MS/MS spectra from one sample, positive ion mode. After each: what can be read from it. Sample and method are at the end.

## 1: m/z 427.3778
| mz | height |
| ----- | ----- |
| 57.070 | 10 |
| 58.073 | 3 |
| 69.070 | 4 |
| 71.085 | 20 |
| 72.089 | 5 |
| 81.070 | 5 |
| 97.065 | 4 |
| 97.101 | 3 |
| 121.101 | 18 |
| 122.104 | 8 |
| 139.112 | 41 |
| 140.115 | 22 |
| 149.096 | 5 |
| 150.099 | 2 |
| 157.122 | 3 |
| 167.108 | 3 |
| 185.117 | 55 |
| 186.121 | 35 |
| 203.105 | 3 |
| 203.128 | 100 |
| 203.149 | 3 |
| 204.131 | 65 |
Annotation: Ion C26H51O4+, likely [M+H]+ of C26H50O4; structure open. Class: Fatty Acyls. Eluted at 30.6 min.
Ranked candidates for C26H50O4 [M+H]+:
  10% bis (2ethylhexyl) sebacate, CCCCC(CC)COC(=O)CCCCCCCCC(=O)OCC(CC)CCCC
  10% Dioctyl sebacate, CCCCCCCCOC(=O)CCCCCCCCC(=O)OCCCCCCCC
  3% bis(6-methylheptyl) decanedioate, CC(C)CCCCCOC(=O)CCCCCCCCC(=O)OCCCCCC(C)C
  77% other
Peaks:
  203.128 C10H19O4+
  185.117 C10H17O3+
  149.096 C10H13O+
  139.112 C9H15O+
  121.101 C9H13+
  97.065 C6H9O+
  81.070 C6H9+
  71.085 C5H11+
  57.070 C4H9+

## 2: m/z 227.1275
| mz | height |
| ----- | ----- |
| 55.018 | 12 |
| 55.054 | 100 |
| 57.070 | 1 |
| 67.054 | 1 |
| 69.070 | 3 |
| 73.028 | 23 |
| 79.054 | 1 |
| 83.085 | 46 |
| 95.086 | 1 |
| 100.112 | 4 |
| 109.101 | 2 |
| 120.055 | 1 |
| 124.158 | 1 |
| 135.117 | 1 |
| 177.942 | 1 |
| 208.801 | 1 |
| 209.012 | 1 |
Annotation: Ion C12H19O4+, likely [M+H]+ of C12H18O4; structure open. Eluted at 30.5 min.
Ranked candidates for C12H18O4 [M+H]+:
  49% 1,6-Bis(acryloyloxy)hexane, C=CC(=O)OCCCCCCOC(=O)C=C
  7% (3-methyl-5-prop-2-enoyloxypentyl) prop-2-enoate, C=CC(=O)OCCC(C)CCOC(=O)C=C
  4% 2-prop-2-enoyloxyhexyl prop-2-enoate, C=CC(=O)OCC(CCCC)OC(=O)C=C
  4% 5-prop-2-enoyloxyhexyl prop-2-enoate, C=CC(=O)OCCCCC(C)OC(=O)C=C
  36% other
Peaks:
  83.085 C6H11+ loss of C6H8O4
  73.028 C3H5O2+ loss of C9H14O2
  55.054 C4H7+ loss of C8H12O4
  55.018 C3H3O+ loss of C9H16O3

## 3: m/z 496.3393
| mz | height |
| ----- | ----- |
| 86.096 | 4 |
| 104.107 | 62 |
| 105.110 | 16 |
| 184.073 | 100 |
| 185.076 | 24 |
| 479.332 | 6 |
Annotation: LPC 16:0, C24H50NO7P, [M+H]+; lysophosphatidylcholine by its class-specific fragments. Eluted at 30.5 min.
Peaks:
  184.073 C5H15NO4P+
  104.107 C5H14NO+
  86.096 C5H12N+

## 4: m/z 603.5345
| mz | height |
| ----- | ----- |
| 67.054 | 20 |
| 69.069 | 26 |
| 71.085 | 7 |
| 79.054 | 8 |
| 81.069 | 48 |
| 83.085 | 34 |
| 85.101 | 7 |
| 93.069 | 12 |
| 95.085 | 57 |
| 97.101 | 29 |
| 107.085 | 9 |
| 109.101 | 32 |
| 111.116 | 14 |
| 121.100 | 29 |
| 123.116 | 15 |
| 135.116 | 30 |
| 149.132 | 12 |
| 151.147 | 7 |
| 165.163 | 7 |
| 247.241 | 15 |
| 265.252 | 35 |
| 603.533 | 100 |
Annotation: Ion C39H71O4+, likely [M+H-H2O]+ of C39H72O5; structure open. Class: Glycerolipids. Eluted at 30.6 min.
Peaks:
  603.533 precursor
  265.252 C18H33O+
  247.241 C18H31+
  165.163 C12H21+
  151.147 C11H19+
  149.132 C11H17+
  135.116 C10H15+
  123.116 C9H15+
  121.100 C9H13+
  111.116 C8H15+
  109.101 C8H13+
  107.085 C8H11+
  97.101 C7H13+
  95.085 C7H11+
  93.069 C7H9+
  85.101 C6H13+
  83.085 C6H11+
  81.069 C6H9+
  79.054 C6H7+
  71.085 C5H11+
  69.069 C5H9+
  67.054 C5H7+

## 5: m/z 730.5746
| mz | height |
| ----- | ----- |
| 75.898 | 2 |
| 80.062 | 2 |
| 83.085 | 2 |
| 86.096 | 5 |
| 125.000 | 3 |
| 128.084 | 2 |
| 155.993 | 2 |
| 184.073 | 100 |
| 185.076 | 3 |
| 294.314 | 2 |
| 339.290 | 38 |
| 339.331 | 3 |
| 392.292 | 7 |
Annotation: The ion is C41H81NO7P+. Class: Glycerophospholipids. Eluted at 30.5 min.
Peaks:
  339.290 C24H37N+•
  184.073 C5H15NO4P+
  86.096 C5H12N+

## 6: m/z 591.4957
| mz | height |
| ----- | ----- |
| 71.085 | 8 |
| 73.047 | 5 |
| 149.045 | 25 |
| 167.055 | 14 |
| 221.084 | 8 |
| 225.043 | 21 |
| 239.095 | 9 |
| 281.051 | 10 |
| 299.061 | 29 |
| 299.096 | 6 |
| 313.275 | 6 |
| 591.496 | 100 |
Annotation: Unknown. Eluted at 30.4 min.

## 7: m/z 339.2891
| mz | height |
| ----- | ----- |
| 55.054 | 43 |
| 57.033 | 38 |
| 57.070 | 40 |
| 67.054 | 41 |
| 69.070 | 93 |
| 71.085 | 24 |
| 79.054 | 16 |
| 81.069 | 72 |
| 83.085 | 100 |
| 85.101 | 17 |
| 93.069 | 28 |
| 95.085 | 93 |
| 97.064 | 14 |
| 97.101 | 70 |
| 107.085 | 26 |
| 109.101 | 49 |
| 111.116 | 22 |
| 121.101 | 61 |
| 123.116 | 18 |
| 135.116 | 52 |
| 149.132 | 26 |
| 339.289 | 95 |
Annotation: The ion is C21H39O3+. Class: Glycerolipids. Eluted at 30.5 min.
Peaks:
  339.289 precursor
  149.132 C11H17+ loss of C10H22O3
  135.116 C10H15+
  123.116 C9H15+
  121.101 C9H13+
  111.116 C8H15+
  109.101 C8H13+
  107.085 C8H11+
  97.101 C7H13+
  97.064 C6H9O+
  95.085 C7H11+
  93.069 C7H9+
  85.101 C6H13+
  83.085 C6H11+
  81.069 C6H9+
  79.054 C6H7+
  71.085 C5H11+
  69.070 C5H9+
  67.054 C5H7+
  57.070 C4H9+
  57.033 C3H5O+
  55.054 C4H7+

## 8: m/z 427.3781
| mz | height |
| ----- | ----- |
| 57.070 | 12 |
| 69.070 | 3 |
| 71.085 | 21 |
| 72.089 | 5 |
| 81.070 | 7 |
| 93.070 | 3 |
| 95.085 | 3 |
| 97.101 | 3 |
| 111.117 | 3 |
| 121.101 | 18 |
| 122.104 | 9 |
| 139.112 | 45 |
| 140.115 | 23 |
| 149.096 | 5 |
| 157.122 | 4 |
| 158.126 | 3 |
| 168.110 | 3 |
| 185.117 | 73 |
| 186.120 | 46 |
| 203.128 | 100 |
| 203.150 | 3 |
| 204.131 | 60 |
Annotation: Ion C26H51O4+, likely [M+H]+ of C26H50O4; structure open. Eluted at 30.4 min.
Ranked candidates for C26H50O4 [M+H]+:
  10% bis (2ethylhexyl) sebacate, CCCCC(CC)COC(=O)CCCCCCCCC(=O)OCC(CC)CCCC
  10% Dioctyl sebacate, CCCCCCCCOC(=O)CCCCCCCCC(=O)OCCCCCCCC
  3% bis(6-methylheptyl) decanedioate, CC(C)CCCCCOC(=O)CCCCCCCCC(=O)OCCCCCC(C)C
  77% other
Peaks:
  203.128 C10H19O4+
  185.117 C10H17O3+
  149.096 C10H13O+
  139.112 C9H15O+
  121.101 C9H13+
  81.070 C6H9+
  71.085 C5H11+
  57.070 C4H9+

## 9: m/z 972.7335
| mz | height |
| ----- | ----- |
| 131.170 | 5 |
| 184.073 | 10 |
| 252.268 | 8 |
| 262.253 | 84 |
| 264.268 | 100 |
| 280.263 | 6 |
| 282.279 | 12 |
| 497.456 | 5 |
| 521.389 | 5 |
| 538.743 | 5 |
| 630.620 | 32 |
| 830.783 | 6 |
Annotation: Lipid Hex2Cer 42:2;O2 (C54H101NO13, [M+H]+); chains and positions are not fixed. Eluted at 30.6 min.
Peaks:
  497.456 C31H61O4+
  282.279 C18H36NO+
  280.263 C18H34NO+
  264.268 C18H34N+
  262.253 C18H32N+
  252.268 C17H34N+
  184.073 C9H12O4+•

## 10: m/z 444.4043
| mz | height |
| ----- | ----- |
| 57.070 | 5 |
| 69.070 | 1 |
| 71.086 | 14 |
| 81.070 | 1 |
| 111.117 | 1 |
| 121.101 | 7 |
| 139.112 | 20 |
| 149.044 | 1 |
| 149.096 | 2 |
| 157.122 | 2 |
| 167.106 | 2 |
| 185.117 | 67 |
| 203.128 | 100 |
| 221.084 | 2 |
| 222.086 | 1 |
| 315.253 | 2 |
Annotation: The ion is C26H54NO4+. Class: Fatty Acyls. Eluted at 30.6 min.
Peaks:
  203.128 C10H19O4+
  185.117 C10H17O3+
  139.112 C9H15O+
  121.101 C9H13+
  71.086 C5H11+
  57.070 C4H9+

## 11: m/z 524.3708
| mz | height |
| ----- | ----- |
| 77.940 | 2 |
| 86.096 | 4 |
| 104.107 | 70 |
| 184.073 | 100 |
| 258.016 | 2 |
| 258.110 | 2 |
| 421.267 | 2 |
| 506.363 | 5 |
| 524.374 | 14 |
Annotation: LPC 18:0, C26H54NO7P, [M+H]+; lysophosphatidylcholine by its class-specific fragments. Eluted at 30.5 min.
Peaks:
  524.374 precursor
  184.073 C5H15NO4P+
  104.107 C5H14NO+
  86.096 C5H12N+

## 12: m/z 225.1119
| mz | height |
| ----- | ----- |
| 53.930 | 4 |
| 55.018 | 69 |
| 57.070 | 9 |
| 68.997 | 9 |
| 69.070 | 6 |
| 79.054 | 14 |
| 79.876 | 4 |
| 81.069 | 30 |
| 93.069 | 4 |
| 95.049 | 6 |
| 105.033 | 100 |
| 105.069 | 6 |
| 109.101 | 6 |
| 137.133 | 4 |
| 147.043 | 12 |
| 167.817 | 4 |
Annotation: Ion C12H17O4+, likely [M+H]+ of C12H16O4; structure open. Eluted at 30.7 min.
Ranked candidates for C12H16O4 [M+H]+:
  10% (2-prop-2-enoyloxycyclohexyl) prop-2-enoate, C=CC(=O)OC1CCCCC1OC(=O)C=C
  8% (4-prop-2-enoyloxycyclohexyl) prop-2-enoate, C=CC(=O)OC1CCC(OC(=O)C=C)CC1
  3% (3-prop-2-enoyloxycyclohexyl) prop-2-enoate, C=CC(=O)OC1CCCC(OC(=O)C=C)C1
  79% other
Peaks:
  147.043 C9H7O2+ loss of C3H10O2
  137.133 C10H17+ loss of C2O4
  109.101 C8H13+ loss of C4H4O4
  105.069 C8H9+ loss of C4H8O4
  105.033 C7H5O+ loss of C5H12O3
  95.049 C6H7O+ loss of C6H10O3
  81.069 C6H9+ loss of C6H8O4
  79.054 C6H7+ loss of C6H10O4
  69.070 C5H9+ loss of C7H8O4
  68.997 C3HO2+ loss of C9H16O2
  57.070 C4H9+ loss of C8H8O4
  55.018 C3H3O+ loss of C9H14O3

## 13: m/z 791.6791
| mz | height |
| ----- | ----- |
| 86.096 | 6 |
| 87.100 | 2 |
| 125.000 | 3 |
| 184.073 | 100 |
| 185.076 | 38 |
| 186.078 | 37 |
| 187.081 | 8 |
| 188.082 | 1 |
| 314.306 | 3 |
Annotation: Unknown. Eluted at 30.7 min.

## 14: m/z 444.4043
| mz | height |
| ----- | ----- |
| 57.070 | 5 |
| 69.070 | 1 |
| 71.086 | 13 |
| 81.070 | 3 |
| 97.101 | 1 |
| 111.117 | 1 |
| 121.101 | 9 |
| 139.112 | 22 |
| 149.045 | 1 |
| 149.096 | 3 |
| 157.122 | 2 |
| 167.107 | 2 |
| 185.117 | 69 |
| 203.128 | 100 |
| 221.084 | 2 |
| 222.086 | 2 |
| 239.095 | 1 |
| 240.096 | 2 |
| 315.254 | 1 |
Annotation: The ion is C26H54NO4+. Class: Fatty Acyls. Eluted at 30.4 min.
Peaks:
  203.128 C10H19O4+
  185.117 C10H17O3+
  139.112 C9H15O+
  121.101 C9H13+
  71.086 C5H11+
  57.070 C4H9+

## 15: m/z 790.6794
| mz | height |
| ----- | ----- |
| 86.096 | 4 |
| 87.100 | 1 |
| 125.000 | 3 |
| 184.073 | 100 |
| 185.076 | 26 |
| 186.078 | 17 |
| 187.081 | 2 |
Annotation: No annotation. Eluted at 30.6 min.

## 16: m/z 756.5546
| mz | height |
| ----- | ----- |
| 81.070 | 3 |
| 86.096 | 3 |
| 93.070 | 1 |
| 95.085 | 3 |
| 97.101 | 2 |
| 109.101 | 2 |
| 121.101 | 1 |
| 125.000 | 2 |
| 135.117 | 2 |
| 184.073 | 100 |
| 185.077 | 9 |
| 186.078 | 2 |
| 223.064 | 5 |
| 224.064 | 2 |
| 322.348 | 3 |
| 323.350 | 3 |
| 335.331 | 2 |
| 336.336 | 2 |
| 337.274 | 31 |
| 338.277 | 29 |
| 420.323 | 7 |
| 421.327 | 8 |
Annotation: Lipid: PC 34:3 (C42H78NO8P, [M+H]+). Eluted at 30.6 min.
Peaks:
  420.323 C22H47NO4P+
  337.274 C21H37O3+
  184.073 C5H15NO4P+

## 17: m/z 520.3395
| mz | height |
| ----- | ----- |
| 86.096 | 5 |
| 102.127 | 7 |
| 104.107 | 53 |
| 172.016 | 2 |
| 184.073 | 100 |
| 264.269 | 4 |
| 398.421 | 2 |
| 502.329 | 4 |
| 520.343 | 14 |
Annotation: Lipid: LPC 18:2 (C26H50NO7P, [M+H]+). Eluted at 30.5 min.
Peaks:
  520.343 precursor
  184.073 C5H15NO4P+
  104.107 C5H14NO+
  102.127 C6H16N+
  86.096 C5H12N+

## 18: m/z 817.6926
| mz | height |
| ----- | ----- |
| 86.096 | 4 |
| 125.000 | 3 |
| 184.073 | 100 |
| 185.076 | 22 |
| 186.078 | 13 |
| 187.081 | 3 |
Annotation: Unknown. Eluted at 30.5 min.

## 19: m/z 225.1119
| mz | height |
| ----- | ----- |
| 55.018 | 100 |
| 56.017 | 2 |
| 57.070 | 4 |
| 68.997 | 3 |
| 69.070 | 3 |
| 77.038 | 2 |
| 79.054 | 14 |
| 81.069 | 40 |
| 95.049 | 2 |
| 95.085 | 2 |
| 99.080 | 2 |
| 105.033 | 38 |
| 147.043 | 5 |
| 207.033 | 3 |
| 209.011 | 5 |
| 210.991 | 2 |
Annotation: Ion C12H17O4+, likely [M+H]+ of C12H16O4; structure open. Eluted at 30.5 min.
Ranked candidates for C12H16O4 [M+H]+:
  10% (2-prop-2-enoyloxycyclohexyl) prop-2-enoate, C=CC(=O)OC1CCCCC1OC(=O)C=C
  8% (4-prop-2-enoyloxycyclohexyl) prop-2-enoate, C=CC(=O)OC1CCC(OC(=O)C=C)CC1
  3% (3-prop-2-enoyloxycyclohexyl) prop-2-enoate, C=CC(=O)OC1CCCC(OC(=O)C=C)C1
  79% other
Peaks:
  147.043 C9H7O2+ loss of C3H10O2
  105.033 C7H5O+ loss of C5H12O3
  81.069 C6H9+ loss of C6H8O4
  79.054 C6H7+ loss of C6H10O4
  55.018 C3H3O+ loss of C9H14O3

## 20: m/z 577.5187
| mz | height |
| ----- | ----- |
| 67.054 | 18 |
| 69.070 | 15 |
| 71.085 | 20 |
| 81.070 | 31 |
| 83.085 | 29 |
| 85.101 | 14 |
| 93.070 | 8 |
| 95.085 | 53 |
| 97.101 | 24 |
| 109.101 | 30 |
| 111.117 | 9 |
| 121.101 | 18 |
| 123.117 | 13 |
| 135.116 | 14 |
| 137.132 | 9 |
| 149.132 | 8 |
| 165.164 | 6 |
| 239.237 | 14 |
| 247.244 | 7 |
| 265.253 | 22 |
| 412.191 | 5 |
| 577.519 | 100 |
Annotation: The ion is C37H69O4+. Class: Glycerolipids. Eluted at 30.6 min.
Peaks:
  577.519 precursor
  265.253 C18H33O+
  239.237 C16H31O+
  165.164 C12H21+
  149.132 C11H17+
  137.132 C10H17+
  135.116 C10H15+
  123.117 C9H15+
  121.101 C9H13+
  111.117 C8H15+
  109.101 C8H13+
  97.101 C7H13+
  95.085 C7H11+
  93.070 C7H9+
  85.101 C6H13+
  83.085 C6H11+
  81.070 C6H9+
  71.085 C5H11+
  69.070 C5H9+
  67.054 C5H7+

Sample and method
Source: Homo sapiens
Acquired on: Orbitrap Eclipse
Preparation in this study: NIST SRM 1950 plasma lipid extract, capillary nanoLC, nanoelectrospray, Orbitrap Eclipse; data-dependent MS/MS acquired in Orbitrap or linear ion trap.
Run details: material: plasma (NIST SRM 1950 reference material)
Study: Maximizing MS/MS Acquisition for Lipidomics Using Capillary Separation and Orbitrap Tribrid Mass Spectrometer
Keywords: lipidomics, nanoLC, tribrid instrument
MassIVE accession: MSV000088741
